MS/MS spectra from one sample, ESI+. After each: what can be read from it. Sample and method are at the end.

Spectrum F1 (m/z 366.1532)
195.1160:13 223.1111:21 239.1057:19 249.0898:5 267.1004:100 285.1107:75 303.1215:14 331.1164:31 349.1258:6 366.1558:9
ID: Likely formula C18H20O7 ([M+NH4]+, ion C18H24NO7+). Confidence 0.99. Eluted at 5.3 min.
Peaks:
  m/z 195.1160 C15H15+
  m/z 223.1111 C16H15O+
  m/z 239.1057 C16H15O2+
  m/z 249.0898 C17H13O2+
  m/z 267.1004 C17H15O3+ (CH9NO4 lost)
  m/z 285.1107 C17H17O4+ (CH7NO3 lost)
  m/z 303.1215 C17H19O5+ (CH5NO2 lost)
  m/z 331.1164 C18H19O6+ (H2O + NH3 lost)
  m/z 349.1258 C18H21O7+ (NH3 lost)
  m/z 366.1558 C18H24NO7+ (precursor)

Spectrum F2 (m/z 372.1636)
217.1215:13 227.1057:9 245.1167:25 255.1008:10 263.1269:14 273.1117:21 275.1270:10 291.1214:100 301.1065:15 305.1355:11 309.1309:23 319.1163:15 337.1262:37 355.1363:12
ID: Likely formula C17H22O8 ([M+NH4]+, ion C17H26NO8+). Confidence 0.93. Eluted at 5.5 min.
Peaks:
  m/z 217.1215 C14H17O2+
  m/z 227.1057 C15H15O2+
  m/z 245.1167 C15H17O3+
  m/z 255.1008 C16H15O3+
  m/z 263.1269 C15H19O4+
  m/z 273.1117 C16H17O4+ (CH9NO4 lost)
  m/z 275.1270 C16H19O4+ (CH7NO4 lost)
  m/z 291.1214 C16H19O5+ (CH7NO3 lost)
  m/z 301.1065 C17H17O5+ (H9NO3 lost)
  m/z 309.1309 C16H21O6+ (CH5NO2 lost)
  m/z 319.1163 C17H19O6+ (2 H2O + NH3 lost)
  m/z 337.1262 C17H21O7+ (H2O + NH3 lost)
  m/z 355.1363 C17H23O8+ (NH3 lost)

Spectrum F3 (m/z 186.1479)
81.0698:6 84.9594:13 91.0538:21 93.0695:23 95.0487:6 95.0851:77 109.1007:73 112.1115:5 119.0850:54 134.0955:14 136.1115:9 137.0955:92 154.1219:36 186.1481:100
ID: Level 3: related to the [M+H]+ ion of gabapentin, NCC1(CC(=O)O)CCCCC1, with +CH2 (+14.0157 Da). (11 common, 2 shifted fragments) Likely C10H19NO2, observed as [M+H]+. The link is tentative. Eluted at 5.8 min.
Peaks:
  m/z 81.0698 C6H9+
  m/z 91.0538 C7H7+ (C3H13NO2 lost)
  m/z 93.0695 C7H9+ (C3H11NO2 lost)
  m/z 95.0851 C7H11+ (C3H9NO2 lost)
  m/z 109.1007 C8H13+ (C2H7NO2 lost)
  m/z 112.1115 C7H14N+ (C3H6O2 lost)
  m/z 119.0850 C9H11+ (CH9NO2 lost)
  m/z 136.1115 C9H14N+ (CH6O2 lost)
  m/z 137.0955 C9H13O+ (CH7NO lost)
  m/z 154.1219 C9H16NO+ (CH4O lost)
  m/z 186.1481 C10H20NO2+ (precursor)

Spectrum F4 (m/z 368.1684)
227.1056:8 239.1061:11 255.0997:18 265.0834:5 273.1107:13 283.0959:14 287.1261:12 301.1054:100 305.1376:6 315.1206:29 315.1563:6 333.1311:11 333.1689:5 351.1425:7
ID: Likely formula C18H22O7 ([M+NH4]+, ion C18H26NO7+). Confidence 0.99. Eluted at 5.8 min.
Peaks:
  m/z 227.1056 C15H15O2+
  m/z 239.1061 C16H15O2+
  m/z 255.0997 C16H15O3+
  m/z 273.1107 C16H17O4+ (C2H9NO3 lost)
  m/z 283.0959 C17H15O4+ (CH11NO3 lost)
  m/z 287.1261 C17H19O4+ (CH7NO3 lost)
  m/z 301.1054 C17H17O5+ (CH9NO2 lost)
  m/z 305.1376 C17H21O5+ (CH5NO2 lost)
  m/z 315.1206 C18H19O5+ (2 H2O + NH3 lost)
  m/z 333.1311 C18H21O6+ (H2O + NH3 lost)
  m/z 351.1425 C18H23O7+ (NH3 lost)

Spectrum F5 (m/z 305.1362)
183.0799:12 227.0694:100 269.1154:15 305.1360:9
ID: Formula only (level 4): C17H20O5, [M+H]+. Eluted at 6.0 min.
Peaks:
  m/z 183.0799 C13H11O+
  m/z 227.0694 C14H11O3+ (C3H10O2 lost)
  m/z 269.1154 C17H17O3+ (2 H2O lost)
  m/z 305.1360 C17H21O5+ (precursor)

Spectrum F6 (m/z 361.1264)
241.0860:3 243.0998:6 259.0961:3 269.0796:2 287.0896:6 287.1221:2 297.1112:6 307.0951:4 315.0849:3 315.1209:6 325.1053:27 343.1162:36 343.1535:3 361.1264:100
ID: Likely formula C19H20O7 ([M+H]+, ion C19H21O7+). Confidence 0.84. Eluted at 6.0 min.
Peaks:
  m/z 243.0998 C15H15O3+
  m/z 259.0961 C15H15O4+
  m/z 269.0796 C16H13O4+ (C3H8O3 lost)
  m/z 287.0896 C16H15O5+ (C3H6O2 lost)
  m/z 297.1112 C18H17O4+ (CH2O2 + H2O lost)
  m/z 307.0951 C19H15O4+ (3 H2O lost)
  m/z 315.0849 C17H15O6+ (C2H6O lost)
  m/z 315.1209 C18H19O5+ (CH2O2 lost)
  m/z 325.1053 C19H17O5+ (2 H2O lost)
  m/z 343.1162 C19H19O6+ (H2O lost)
  m/z 361.1264 C19H21O7+ (precursor)

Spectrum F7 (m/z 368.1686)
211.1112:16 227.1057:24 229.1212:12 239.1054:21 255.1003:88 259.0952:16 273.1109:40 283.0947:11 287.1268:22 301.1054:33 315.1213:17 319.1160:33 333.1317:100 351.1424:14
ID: Ion formula C18H26NO7+; adduct and structure open. Confidence 1.00. Eluted at 6.1 min.
Peaks:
  m/z 211.1112 C15H15O+
  m/z 227.1057 C15H15O2+
  m/z 229.1212 C15H17O2+
  m/z 239.1054 C16H15O2+
  m/z 255.1003 C16H15O3+
  m/z 259.0952 C15H15O4+
  m/z 273.1109 C16H17O4+ (C2H9NO3 lost)
  m/z 283.0947 C17H15O4+ (CH11NO3 lost)
  m/z 287.1268 C17H19O4+ (CH7NO3 lost)
  m/z 301.1054 C17H17O5+ (CH9NO2 lost)
  m/z 315.1213 C18H19O5+ (2 H2O + NH3 lost)
  m/z 319.1160 C17H19O6+ (CH7NO lost)
  m/z 333.1317 C18H21O6+ (H2O + NH3 lost)
  m/z 351.1424 C18H23O7+ (NH3 lost)

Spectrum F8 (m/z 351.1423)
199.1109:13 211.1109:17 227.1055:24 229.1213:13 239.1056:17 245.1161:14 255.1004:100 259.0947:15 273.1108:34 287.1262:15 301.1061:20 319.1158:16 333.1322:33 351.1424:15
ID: Likely formula C18H22O7 ([M+H]+, ion C18H23O7+). Confidence 0.90. Eluted at 6.1 min.
Peaks:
  m/z 199.1109 C14H15O+
  m/z 211.1109 C15H15O+
  m/z 227.1055 C15H15O2+
  m/z 229.1213 C15H17O2+
  m/z 239.1056 C16H15O2+
  m/z 245.1161 C15H17O3+
  m/z 255.1004 C16H15O3+ (C2H8O4 lost)
  m/z 259.0947 C15H15O4+ (C3H8O3 lost)
  m/z 273.1108 C16H17O4+ (C2H6O3 lost)
  m/z 287.1262 C17H19O4+ (CH2O2 + H2O lost)
  m/z 301.1061 C17H17O5+ (CH6O2 lost)
  m/z 319.1158 C17H19O6+ (CH4O lost)
  m/z 333.1322 C18H21O6+ (H2O lost)
  m/z 351.1424 C18H23O7+ (precursor)

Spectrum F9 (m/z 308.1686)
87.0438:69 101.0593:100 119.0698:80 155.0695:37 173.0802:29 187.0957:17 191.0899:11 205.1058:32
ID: Ion formula C13H26NO7+; adduct and structure open. Confidence 1.00. Eluted at 6.2 min.
Peaks:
  m/z 87.0438 C4H7O2+
  m/z 101.0593 C5H9O2+
  m/z 119.0698 C5H11O3+
  m/z 155.0695 C8H11O3+
  m/z 173.0802 C8H13O4+
  m/z 187.0957 C9H15O4+
  m/z 191.0899 C8H15O5+
  m/z 205.1058 C9H17O5+

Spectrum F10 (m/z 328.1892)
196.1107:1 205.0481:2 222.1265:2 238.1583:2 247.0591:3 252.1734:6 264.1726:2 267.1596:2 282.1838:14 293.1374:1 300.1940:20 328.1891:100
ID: Ion formula C20H26NO3+; adduct and structure open. Confidence 1.00. Eluted at 6.2 min.
Peaks:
  m/z 196.1107 C14H14N+
  m/z 222.1265 C16H16N+
  m/z 238.1583 C17H20N+ (C3H6O3 lost)
  m/z 252.1734 C18H22N+ (C2H4O3 lost)
  m/z 264.1726 C19H22N+ (CH2O2 + H2O lost)
  m/z 267.1596 C18H21NO+•
  m/z 282.1838 C19H24NO+ (CH2O2 lost)
  m/z 300.1940 C19H26NO2+ (CO lost)
  m/z 328.1891 C20H26NO3+ (precursor)

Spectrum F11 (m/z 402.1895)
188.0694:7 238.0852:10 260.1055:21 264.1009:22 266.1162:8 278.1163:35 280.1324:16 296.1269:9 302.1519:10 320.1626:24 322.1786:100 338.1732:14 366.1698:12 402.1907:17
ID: Likely formula C22H27NO6 ([M+H]+, ion C22H28NO6+). Confidence 0.95. Eluted at 6.4 min.
Peaks:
  m/z 188.0694 C11H10NO2+
  m/z 238.0852 C15H12NO2+
  m/z 266.1162 C17H16NO2+
  m/z 280.1324 C18H18NO2+
  m/z 296.1269 C18H18NO3+
  m/z 302.1519 C21H20NO+
  m/z 320.1626 C21H22NO2+ (CH6O4 lost)
  m/z 322.1786 C21H24NO2+ (CH4O4 lost)
  m/z 338.1732 C21H24NO3+ (CH2O2 + H2O lost)
  m/z 366.1698 C22H24NO4+ (2 H2O lost)
  m/z 402.1907 C22H28NO6+ (precursor)

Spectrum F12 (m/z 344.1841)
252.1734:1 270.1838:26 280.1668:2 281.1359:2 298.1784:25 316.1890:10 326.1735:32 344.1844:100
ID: Ion formula C20H26NO4+; adduct and structure open. Confidence 1.00. Eluted at 6.6 min.
Peaks:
  m/z 252.1734 C18H22N+ (C2H4O4 lost)
  m/z 270.1838 C18H24NO+ (C2H2O3 lost)
  m/z 298.1784 C19H24NO2+ (CH2O2 lost)
  m/z 316.1890 C19H26NO3+ (CO lost)
  m/z 326.1735 C20H24NO3+ (H2O lost)
  m/z 344.1844 C20H26NO4+ (precursor)

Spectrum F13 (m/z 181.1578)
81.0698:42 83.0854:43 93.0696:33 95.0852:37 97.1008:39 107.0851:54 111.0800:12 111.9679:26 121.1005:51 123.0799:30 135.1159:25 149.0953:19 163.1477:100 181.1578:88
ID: Ion formula C12H21O+; adduct and structure open. Confidence 1.00. Eluted at 6.8 min.
Peaks:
  m/z 81.0698 C6H9+
  m/z 83.0854 C6H11+ (C6H10O lost)
  m/z 93.0696 C7H9+ (C5H12O lost)
  m/z 95.0852 C7H11+ (C5H10O lost)
  m/z 97.1008 C7H13+ (C5H8O lost)
  m/z 107.0851 C8H11+ (C4H10O lost)
  m/z 111.0800 C7H11O+ (C5H10 lost)
  m/z 121.1005 C9H13+ (C3H8O lost)
  m/z 123.0799 C8H11O+ (C4H10 lost)
  m/z 135.1159 C10H15+ (C2H6O lost)
  m/z 163.1477 C12H19+ (H2O lost)
  m/z 181.1578 C12H21O+ (precursor)

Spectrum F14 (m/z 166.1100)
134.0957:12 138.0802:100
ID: Not annotated. Eluted at 6.9 min.

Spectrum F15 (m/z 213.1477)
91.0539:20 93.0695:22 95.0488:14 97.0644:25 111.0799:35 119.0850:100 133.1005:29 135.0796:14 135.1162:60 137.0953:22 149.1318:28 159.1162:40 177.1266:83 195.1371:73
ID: Likely formula C12H20O3 ([M+H]+, ion C12H21O3+). Confidence 0.88. Eluted at 7.1 min.
Peaks:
  m/z 91.0539 C7H7+
  m/z 93.0695 C7H9+
  m/z 95.0488 C6H7O+
  m/z 97.0644 C6H9O+
  m/z 111.0799 C7H11O+
  m/z 119.0850 C9H11+ (C3H10O3 lost)
  m/z 133.1005 C10H13+ (C2H8O3 lost)
  m/z 135.0796 C9H11O+ (C3H10O2 lost)
  m/z 135.1162 C10H15+ (C2H6O3 lost)
  m/z 137.0953 C9H13O+ (C3H8O2 lost)
  m/z 149.1318 C11H17+ (CH2O2 + H2O lost)
  m/z 159.1162 C12H15+ (3 H2O lost)
  m/z 177.1266 C12H17O+ (2 H2O lost)
  m/z 195.1371 C12H19O2+ (H2O lost)

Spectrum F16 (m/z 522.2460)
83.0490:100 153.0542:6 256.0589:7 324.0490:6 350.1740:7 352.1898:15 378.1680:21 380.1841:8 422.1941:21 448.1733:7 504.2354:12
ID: Ion formula C30H36NO7+; adduct and structure open. Confidence 0.95. Eluted at 7.3 min.
Peaks:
  m/z 83.0490 C5H7O+
  m/z 153.0542 C8H9O3+
  m/z 256.0589 C14H10NO4+
  m/z 324.0490 C17H10NO6+
  m/z 350.1740 C22H24NO3+
  m/z 352.1898 C22H26NO3+
  m/z 378.1680 C23H24NO4+
  m/z 380.1841 C23H26NO4+
  m/z 422.1941 C25H28NO5+
  m/z 448.1733 C26H26NO6+ (C4H10O lost)
  m/z 504.2354 C30H34NO6+ (H2O lost)

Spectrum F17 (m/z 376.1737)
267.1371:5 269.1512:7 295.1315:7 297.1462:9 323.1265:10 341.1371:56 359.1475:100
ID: Likely formula C20H22O6 ([M+NH4]+, ion C20H26NO6+). Confidence 0.99. Eluted at 7.4 min.
Peaks:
  m/z 267.1371 C18H19O2+
  m/z 295.1315 C19H19O3+ (CH7NO3 lost)
  m/z 297.1462 C19H21O3+ (CH5NO3 lost)
  m/z 323.1265 C20H19O4+ (2 H2O + NH3 lost)
  m/z 341.1371 C20H21O5+ (H2O + NH3 lost)
  m/z 359.1475 C20H23O6+ (NH3 lost)

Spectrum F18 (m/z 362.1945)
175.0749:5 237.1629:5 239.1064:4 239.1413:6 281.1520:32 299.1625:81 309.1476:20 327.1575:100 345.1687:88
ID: Likely formula C20H24O5 ([M+NH4]+, ion C20H28NO5+). Confidence 0.94. Eluted at 7.5 min.
Peaks:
  m/z 175.0749 C11H11O2+
  m/z 237.1629 C18H21+
  m/z 239.1413 C17H19O+
  m/z 281.1520 C19H21O2+ (CH7NO3 lost)
  m/z 299.1625 C19H23O3+ (CH5NO2 lost)
  m/z 309.1476 C20H21O3+ (2 H2O + NH3 lost)
  m/z 327.1575 C20H23O4+ (H2O + NH3 lost)
  m/z 345.1687 C20H25O5+ (NH3 lost)

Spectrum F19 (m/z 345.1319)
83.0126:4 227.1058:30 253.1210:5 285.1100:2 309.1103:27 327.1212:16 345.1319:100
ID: Ion formula C19H21O6+; adduct and structure open. Confidence 1.00. Eluted at 7.5 min.
Peaks:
  m/z 83.0126 C4H3O2+
  m/z 227.1058 C15H15O2+
  m/z 253.1210 C17H17O2+ (C2H4O4 lost)
  m/z 285.1100 C17H17O4+ (C2H4O2 lost)
  m/z 309.1103 C19H17O4+ (2 H2O lost)
  m/z 327.1212 C19H19O5+ (H2O lost)
  m/z 345.1319 C19H21O6+ (precursor)

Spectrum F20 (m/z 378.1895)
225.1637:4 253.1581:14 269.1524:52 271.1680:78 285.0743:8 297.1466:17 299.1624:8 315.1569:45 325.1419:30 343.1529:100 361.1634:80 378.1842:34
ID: Likely formula C20H24O6 ([M+NH4]+, ion C20H28NO6+). Confidence 0.93. Eluted at 7.5 min.
Peaks:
  m/z 225.1637 C17H21+
  m/z 253.1581 C18H21O+
  m/z 269.1524 C18H21O2+
  m/z 271.1680 C18H23O2+
  m/z 297.1466 C19H21O3+ (CH7NO3 lost)
  m/z 299.1624 C19H23O3+ (CH5NO3 lost)
  m/z 315.1569 C19H23O4+ (CH5NO2 lost)
  m/z 325.1419 C20H21O4+ (2 H2O + NH3 lost)
  m/z 343.1529 C20H23O5+ (H2O + NH3 lost)
  m/z 361.1634 C20H25O6+ (NH3 lost)

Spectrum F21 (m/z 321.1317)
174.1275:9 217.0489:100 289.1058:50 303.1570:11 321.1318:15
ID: Likely formula C17H20O6 ([M+H]+, ion C17H21O6+). Confidence 0.93. Eluted at 7.6 min.
Peaks:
  m/z 217.0489 C12H9O4+
  m/z 289.1058 C16H17O5+ (CH4O lost)
  m/z 321.1318 C17H21O6+ (precursor)

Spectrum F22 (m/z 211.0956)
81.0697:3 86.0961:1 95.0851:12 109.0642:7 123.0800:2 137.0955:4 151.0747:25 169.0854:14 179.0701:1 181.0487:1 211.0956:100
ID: Likely formula C11H14O4 ([M+H]+, ion C11H15O4+). Confidence 0.76. Eluted at 7.7 min.
Peaks:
  m/z 81.0697 C6H9+
  m/z 95.0851 C7H11+
  m/z 109.0642 C7H9O+
  m/z 123.0800 C8H11O+ (C3H4O3 lost)
  m/z 137.0955 C9H13O+ (C2H2O3 lost)
  m/z 151.0747 C9H11O2+ (C2H4O2 lost)
  m/z 169.0854 C9H13O3+ (C2H2O lost)
  m/z 179.0701 C10H11O3+ (CH4O lost)
  m/z 181.0487 C9H9O4+ (C2H6 lost)
  m/z 211.0956 C11H15O4+ (precursor)

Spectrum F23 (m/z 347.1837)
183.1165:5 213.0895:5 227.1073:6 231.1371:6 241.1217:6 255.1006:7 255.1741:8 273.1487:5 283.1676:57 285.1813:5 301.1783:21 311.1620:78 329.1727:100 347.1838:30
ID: Ion formula C20H27O5+; adduct and structure open. Class: Prenol lipids. Confidence 1.00. Eluted at 8.1 min.
Peaks:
  m/z 183.1165 C14H15+
  m/z 213.0895 C14H13O2+
  m/z 231.1371 C15H19O2+
  m/z 241.1217 C16H17O2+
  m/z 255.1741 C18H23O+ (C2H4O4 lost)
  m/z 283.1676 C19H23O2+ (CH2O2 + H2O lost)
  m/z 301.1783 C19H25O3+ (CH2O2 lost)
  m/z 311.1620 C20H23O3+ (2 H2O lost)
  m/z 329.1727 C20H25O4+ (H2O lost)
  m/z 347.1838 C20H27O5+ (precursor)

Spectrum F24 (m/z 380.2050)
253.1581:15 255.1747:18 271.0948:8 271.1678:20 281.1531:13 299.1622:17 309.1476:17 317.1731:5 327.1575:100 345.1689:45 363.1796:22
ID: Likely formula C20H26O6 ([M+NH4]+, ion C20H30NO6+). Confidence 0.99. Eluted at 8.3 min.
Peaks:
  m/z 253.1581 C18H21O+
  m/z 271.1678 C18H23O2+
  m/z 281.1531 C19H21O2+ (CH9NO4 lost)
  m/z 299.1622 C19H23O3+ (CH7NO3 lost)
  m/z 309.1476 C20H21O3+ (H9NO3 lost)
  m/z 317.1731 C19H25O4+ (CH5NO2 lost)
  m/z 327.1575 C20H23O4+ (2 H2O + NH3 lost)
  m/z 345.1689 C20H25O5+ (H2O + NH3 lost)
  m/z 363.1796 C20H27O6+ (NH3 lost)

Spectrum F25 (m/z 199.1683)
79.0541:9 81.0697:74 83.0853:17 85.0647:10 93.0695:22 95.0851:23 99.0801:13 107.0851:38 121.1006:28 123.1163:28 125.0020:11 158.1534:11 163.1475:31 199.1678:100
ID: Ion formula C12H23O2+; adduct and structure open. Confidence 1.00. Eluted at 8.6 min.
Peaks:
  m/z 79.0541 C6H7+
  m/z 81.0697 C6H9+
  m/z 83.0853 C6H11+
  m/z 85.0647 C5H9O+
  m/z 93.0695 C7H9+
  m/z 95.0851 C7H11+
  m/z 99.0801 C6H11O+
  m/z 107.0851 C8H11+ (C4H12O2 lost)
  m/z 121.1006 C9H13+ (C3H10O2 lost)
  m/z 123.1163 C9H15+ (C3H8O2 lost)
  m/z 163.1475 C12H19+ (2 H2O lost)
  m/z 199.1678 C12H23O2+ (precursor)

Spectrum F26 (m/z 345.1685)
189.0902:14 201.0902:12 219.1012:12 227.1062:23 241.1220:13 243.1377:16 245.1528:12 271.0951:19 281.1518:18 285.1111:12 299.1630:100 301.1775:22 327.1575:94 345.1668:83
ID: Ion formula C20H25O5+; adduct and structure open. Confidence 1.00. Eluted at 9.0 min.
Peaks:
  m/z 189.0902 C12H13O2+
  m/z 201.0902 C13H13O2+
  m/z 219.1012 C13H15O3+
  m/z 227.1062 C15H15O2+
  m/z 241.1220 C16H17O2+
  m/z 243.1377 C16H19O2+
  m/z 245.1528 C16H21O2+
  m/z 271.0951 C16H15O4+ (C4H10O lost)
  m/z 281.1518 C19H21O2+ (CH2O2 + H2O lost)
  m/z 285.1111 C17H17O4+ (C3H8O lost)
  m/z 299.1630 C19H23O3+ (CH2O2 lost)
  m/z 301.1775 C19H25O3+ (CO2 lost)
  m/z 327.1575 C20H23O4+ (H2O lost)
  m/z 345.1668 C20H25O5+ (precursor)

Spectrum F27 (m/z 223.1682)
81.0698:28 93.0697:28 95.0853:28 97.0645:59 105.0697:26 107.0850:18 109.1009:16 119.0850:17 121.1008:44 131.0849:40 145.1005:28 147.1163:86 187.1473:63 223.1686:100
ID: Ion formula C14H23O2+; adduct and structure open. Confidence 1.00. Eluted at 9.1 min.
Peaks:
  m/z 81.0698 C6H9+
  m/z 93.0697 C7H9+
  m/z 95.0853 C7H11+
  m/z 97.0645 C6H9O+
  m/z 105.0697 C8H9+
  m/z 107.0850 C8H11+
  m/z 109.1009 C8H13+
  m/z 119.0850 C9H11+
  m/z 121.1008 C9H13+
  m/z 145.1005 C11H13+ (C3H10O2 lost)
  m/z 147.1163 C11H15+ (C3H8O2 lost)
  m/z 187.1473 C14H19+ (2 H2O lost)
  m/z 223.1686 C14H23O2+ (precursor)

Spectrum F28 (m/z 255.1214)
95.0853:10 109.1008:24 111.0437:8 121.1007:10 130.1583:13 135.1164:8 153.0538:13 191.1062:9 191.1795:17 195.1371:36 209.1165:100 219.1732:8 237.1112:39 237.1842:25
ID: Ion formula C13H19O5+; adduct and structure open. Confidence 1.00. Eluted at 9.2 min.
Peaks:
  m/z 95.0853 C7H11+
  m/z 109.1008 C8H13+
  m/z 111.0437 C6H7O2+
  m/z 121.1007 C9H13+
  m/z 135.1164 C10H15+
  m/z 153.0538 C8H9O3+
  m/z 191.1062 C12H15O2+ (CH2O2 + H2O lost)
  m/z 209.1165 C12H17O3+ (CH2O2 lost)
  m/z 237.1112 C13H17O4+ (H2O lost)

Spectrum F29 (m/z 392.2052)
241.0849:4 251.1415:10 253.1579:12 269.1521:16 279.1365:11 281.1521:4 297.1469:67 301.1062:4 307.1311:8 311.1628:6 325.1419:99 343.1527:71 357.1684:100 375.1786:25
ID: Likely formula C21H26O6 ([M+NH4]+, ion C21H30NO6+). Confidence 0.99. Eluted at 9.4 min.
Peaks:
  m/z 251.1415 C18H19O+
  m/z 253.1579 C18H21O+
  m/z 269.1521 C18H21O2+
  m/z 279.1365 C19H19O2+
  m/z 281.1521 C19H21O2+
  m/z 297.1469 C19H21O3+ (C2H9NO3 lost)
  m/z 307.1311 C20H19O3+ (CH11NO3 lost)
  m/z 311.1628 C20H23O3+ (CH7NO3 lost)
  m/z 325.1419 C20H21O4+ (CH9NO2 lost)
  m/z 343.1527 C20H23O5+ (CH7NO lost)
  m/z 357.1684 C21H25O5+ (H2O + NH3 lost)
  m/z 375.1786 C21H27O6+ (NH3 lost)

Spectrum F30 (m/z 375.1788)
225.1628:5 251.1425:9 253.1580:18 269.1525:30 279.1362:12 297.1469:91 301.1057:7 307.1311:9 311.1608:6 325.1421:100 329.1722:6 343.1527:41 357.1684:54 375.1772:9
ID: Ion formula C21H27O6+; adduct and structure open. Confidence 1.00. Possibly an in-source product of F29. Eluted at 9.4 min.
Peaks:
  m/z 225.1628 C17H21+
  m/z 251.1425 C18H19O+
  m/z 253.1580 C18H21O+
  m/z 269.1525 C18H21O2+
  m/z 279.1362 C19H19O2+ (C2H8O4 lost)
  m/z 297.1469 C19H21O3+ (C2H6O3 lost)
  m/z 301.1057 C17H17O5+ (C4H10O lost)
  m/z 307.1311 C20H19O3+ (CH8O3 lost)
  m/z 325.1421 C20H21O4+ (CH6O2 lost)
  m/z 329.1722 C20H25O4+ (CH2O2 lost)
  m/z 343.1527 C20H23O5+ (CH4O lost)
  m/z 357.1684 C21H25O5+ (H2O lost)
  m/z 375.1772 C21H27O6+ (precursor)

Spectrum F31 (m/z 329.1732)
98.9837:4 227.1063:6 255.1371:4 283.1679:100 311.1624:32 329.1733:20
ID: Ion formula C20H25O4+; adduct and structure open. Confidence 1.00. Eluted at 9.5 min.
Peaks:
  m/z 227.1063 C15H15O2+
  m/z 255.1371 C17H19O2+ (C3H6O2 lost)
  m/z 283.1679 C19H23O2+ (CH2O2 lost)
  m/z 311.1624 C20H23O3+ (H2O lost)
  m/z 329.1733 C20H25O4+ (precursor)

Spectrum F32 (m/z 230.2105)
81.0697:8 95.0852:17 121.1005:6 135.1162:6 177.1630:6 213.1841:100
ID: Likely formula C13H24O2 ([M+NH4]+, ion C13H28NO2+). Class: Organooxygen compounds. Confidence 0.96. Eluted at 9.5 min.
Possible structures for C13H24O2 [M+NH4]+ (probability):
  11-methyldodecane-2,10-dione, CC(=O)CCCCCCCC(=O)C(C)C: 0.08
  tridecane-2,12-dione, CC(=O)CCCCCCCCCC(C)=O: 0.05
  none of these: 0.87
Peaks:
  m/z 81.0697 C6H9+
  m/z 95.0852 C7H11+
  m/z 121.1005 C9H13+
  m/z 135.1162 C10H15+ (C3H13NO2 lost)
  m/z 177.1630 C13H21+ (2 H2O + NH3 lost)
  m/z 213.1841 C13H25O2+ (NH3 lost)

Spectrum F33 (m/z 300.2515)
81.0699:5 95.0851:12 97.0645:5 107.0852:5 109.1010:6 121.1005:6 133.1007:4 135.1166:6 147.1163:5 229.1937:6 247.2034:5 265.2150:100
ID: Ion formula C17H34NO3+; adduct and structure open. Confidence 0.98. Eluted at 9.7 min.
Peaks:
  m/z 81.0699 C6H9+
  m/z 95.0851 C7H11+
  m/z 97.0645 C6H9O+
  m/z 107.0852 C8H11+
  m/z 109.1010 C8H13+
  m/z 121.1005 C9H13+
  m/z 133.1007 C10H13+
  m/z 135.1166 C10H15+
  m/z 147.1163 C11H15+
  m/z 229.1937 C17H25+ (H9NO3 lost)
  m/z 265.2150 C17H29O2+ (H2O + NH3 lost)

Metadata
Source given for the study: environmental samples
MS platform: Q Exactive
Sample metadata: method: C18 reverse phase, positive mode, Q Exactive; extract: solid phase extraction (PPL), methanol; setting: Amazon rain-forest soil; material: soil dissolved organic matter
Dataset: Soil DOM
